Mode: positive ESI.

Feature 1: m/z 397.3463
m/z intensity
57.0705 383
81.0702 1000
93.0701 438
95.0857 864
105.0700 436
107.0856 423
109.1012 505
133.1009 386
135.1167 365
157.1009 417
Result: ergocalciferol, C28H44O, [M+H]+, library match (level 2). SMILES C=C1CCC(O)CC1=CC=C1CCCC2(C)C1CCC2C(C)C=CC(C)C(C)C No standard was run, so an isomer is possible. Belongs to Lipids and lipid-like molecules > Steroids and steroid derivatives. Eluted at 8.5 min.
Annotated peaks: 57.0705 = C4H9+ | 81.0702 = C6H9+ | 93.0701 = C7H9+ | 95.0857 = C7H11+ | 105.0700 = C8H9+ | 107.0856 = C8H11+ | 109.1012 = C8H13+ | 157.1009 = C12H13+

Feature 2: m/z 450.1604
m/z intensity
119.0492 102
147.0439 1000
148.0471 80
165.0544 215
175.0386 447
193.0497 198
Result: Level 2: Asperulosidic acid | C18H24O12 | [M+NH4]+ | CC(=O)OCC1=CC(O)C2C(C(=O)O)=COC(OC3OC(CO)C(O)C(O)C3O)C12 A positional isomer or stereoisomer could give the same spectrum. Compound class: Lipids and lipid-like molecules > Prenol lipids. Eluted at 1.2 min.
Annotated peaks: 119.0492 = C8H7O+ | 147.0439 = C9H7O2+ | 165.0544 = C9H9O3+ | 175.0386 = C10H7O3+ | 193.0497 = C10H9O4+

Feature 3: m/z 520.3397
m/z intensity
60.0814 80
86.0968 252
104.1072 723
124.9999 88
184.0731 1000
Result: Level 3: LPC 18:2 | C26H50NO7P | [M+H]+. Eluted at 5.7 min.
Annotated peaks: 60.0814 = C3H10N+ | 86.0968 = C5H12N+ | 104.1072 = C5H14NO+ | 124.9999 = C2H6O4P+ | 184.0731 = C5H15NO4P+

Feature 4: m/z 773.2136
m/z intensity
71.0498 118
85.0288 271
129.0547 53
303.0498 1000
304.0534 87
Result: [M+H]+ of C33H40O21; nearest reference CC1OC(Oc2c(-c3ccc(O)c(O)c3)oc3cc(OC4OC(CO)C(O)C(O)C4O)cc(O)c3c2=O)C(O)C(O)C1OC1OC(CO)C(O)C(O)C1O, or a close isomer. Belongs to Phenylpropanoids and polyketides / Flavonoids. Eluted at 1.5 min.
Annotated peaks: 71.0498 = C4H7O+ | 85.0288 = C4H5O2+ | 129.0547 = C6H9O3+ | 303.0498 = C15H11O7+

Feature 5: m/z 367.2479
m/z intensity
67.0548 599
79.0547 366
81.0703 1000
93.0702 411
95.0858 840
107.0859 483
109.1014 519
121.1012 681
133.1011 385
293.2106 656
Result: [M+H]+ of C21H34O5. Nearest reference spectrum Isomuronic acid, CC(=O)CCCCCCCCCCCCCC1OC(=O)C(C)=C1C(=O)O; the fit is partial, so an isomer is as likely. Chain isomers are possible. Belongs to Dihydrofurans. Eluted at 3.2 min.
Annotated peaks: 67.0548 = C5H7+ | 79.0547 = C6H7+ | 81.0703 = C6H9+ | 93.0702 = C7H9+ | 95.0858 = C7H11+ | 107.0859 = C8H11+ | 109.1014 = C8H13+

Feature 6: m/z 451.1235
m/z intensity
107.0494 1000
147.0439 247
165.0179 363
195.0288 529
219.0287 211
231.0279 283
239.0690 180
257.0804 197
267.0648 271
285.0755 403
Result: [M+H]+ of C21H22O11; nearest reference O=C1c2c(cc(O)c(C3OC(CO)C(O)C(O)C3O)c2O)OC(c2ccc(O)cc2)C1O, or a close isomer. (Phenylpropanoids and polyketides / Flavonoids). Eluted at 1.3 min.
Annotated peaks: 107.0494 = C7H7O+ | 165.0179 = C8H5O4+ | 195.0288 = C9H7O5+ | 219.0287 = C11H7O5+ | 257.0804 = C15H13O4+ | 267.0648 = C16H11O4+ | 285.0755 = C16H13O5+

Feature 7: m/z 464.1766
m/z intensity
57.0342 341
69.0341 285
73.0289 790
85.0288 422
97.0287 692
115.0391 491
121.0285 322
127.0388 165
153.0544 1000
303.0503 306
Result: [M+NH4]+ of Gaultherin (C19H26O12); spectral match. COC(=O)c1ccccc1OC1OC(COC2OCC(O)C(O)C2O)C(O)C(O)C1O Isomers are not excluded. Compound class: Organic oxygen compounds / Organooxygen compounds. Eluted at 1.7 min.
Annotated peaks: 57.0342 = C3H5O+ | 69.0341 = C4H5O+ | 73.0289 = C3H5O2+ | 85.0288 = C4H5O2+ | 97.0287 = C5H5O2+ | 115.0391 = C5H7O3+ | 121.0285 = C7H5O2+ | 127.0388 = C6H7O3+ | 153.0544 = C8H9O3+

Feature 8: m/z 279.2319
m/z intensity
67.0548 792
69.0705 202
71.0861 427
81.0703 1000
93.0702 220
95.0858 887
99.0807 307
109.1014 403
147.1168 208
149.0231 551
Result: [M+H-H2O]+ of FA 18:2;O, C18H32O3; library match, given at the level the spectrum supports. The places of the oxygens and of any double bond are not determined. Belongs to fatty acid. Eluted at 4.7 min.
Annotated peaks: 67.0548 = C5H7+ | 69.0705 = C5H9+ | 71.0861 = C5H11+ | 81.0703 = C6H9+ | 93.0702 = C7H9+ | 95.0858 = C7H11+ | 99.0807 = C6H11O+ | 109.1014 = C8H13+ | 147.1168 = C11H15+

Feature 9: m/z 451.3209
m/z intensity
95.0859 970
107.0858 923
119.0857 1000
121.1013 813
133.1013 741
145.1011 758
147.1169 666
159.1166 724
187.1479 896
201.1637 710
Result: [M+H]+ of C30H42O3. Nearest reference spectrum Dysolenticin B, CC(C)=CC1C=C(C2CCC3(C)C4=CCC5C(C)(C)C(=O)CCC5(C)C4CCC23C)C(=O)O1; the fit is partial, so an isomer is as likely. Class: Lipids and lipid-like molecules / Prenol lipids. Eluted at 4.1 min.
Annotated peaks: 107.0858 = C8H11+ | 119.0857 = C9H11+ | 145.1011 = C11H13+ | 147.1169 = C11H15+ | 159.1166 = C12H15+ | 187.1479 = C14H19+ | 201.1637 = C15H21+

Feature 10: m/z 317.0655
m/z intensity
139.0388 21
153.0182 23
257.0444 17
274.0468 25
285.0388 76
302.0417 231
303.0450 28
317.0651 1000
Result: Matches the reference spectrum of Isorhamnetin. Formula C16H12O7, ion [M+H]+, structure COc1cc(-c2oc3cc(O)cc(O)c3c(=O)c2O)ccc1O. Ambiguous: Tamarixetin (COc1ccc(-c2oc3cc(O)cc(O)c3c(=O)c2O)cc1O) fits too. (Flavonoids). Eluted at 3.3 min.
Annotated peaks: 139.0388 = C7H7O3+ | 153.0182 = C7H5O4+ | 257.0444 = C14H9O5+ | 274.0468 = C14H10O6+• | 285.0388 = C15H9O6+ | 302.0417 = C15H10O7+• | 317.0651 = precursor

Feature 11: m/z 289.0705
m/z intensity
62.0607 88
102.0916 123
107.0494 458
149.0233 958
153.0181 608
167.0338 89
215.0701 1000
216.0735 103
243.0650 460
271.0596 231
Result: Dihydrokaempferol, C15H12O6, [M+H]+, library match (level 2). SMILES O=C1c2c(O)cc(O)cc2OC(c2ccc(O)cc2)C1O Isomers are not excluded. Compound class: Flavonoids. Eluted at 1.6 min.
Annotated peaks: 107.0494 = C7H7O+ | 149.0233 = C8H5O3+ | 153.0181 = C7H5O4+ | 167.0338 = C8H7O4+ | 215.0701 = C13H11O3+ | 243.0650 = C14H11O4+ | 271.0596 = C15H11O5+

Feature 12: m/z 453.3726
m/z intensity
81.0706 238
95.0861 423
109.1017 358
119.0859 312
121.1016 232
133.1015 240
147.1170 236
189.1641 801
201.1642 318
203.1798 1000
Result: Level 2: Katonic acid methyl ester | C31H50O3 | [M+H-H2O]+ | COC(=O)C1(C)CCC2(C)CCC3(C)C(=CCC4C5(C)CCC(O)C(C)(C)C5CCC43C)C2C1. Belongs to Prenol lipids. Eluted at 8.2 min.
Annotated peaks: 81.0706 = C6H9+ | 95.0861 = C7H11+ | 109.1017 = C8H13+ | 119.0859 = C9H11+ | 147.1170 = C11H15+ | 189.1641 = C14H21+ | 201.1642 = C15H21+ | 203.1798 = C15H23+

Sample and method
Organism: Euphorbiaceae
MS platform: Q-Exactive Plus
Preparation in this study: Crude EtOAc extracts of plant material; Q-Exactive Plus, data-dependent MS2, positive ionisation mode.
Material: plant crude extract
Method: Q-Exactive Plus, ddMS2, positive mode
Setting: New Caledonia
Extract: ethyl acetate
Project: New Caledonian Euphorbiaceae part1
Tags: euphorbiaceae, new-caledonia
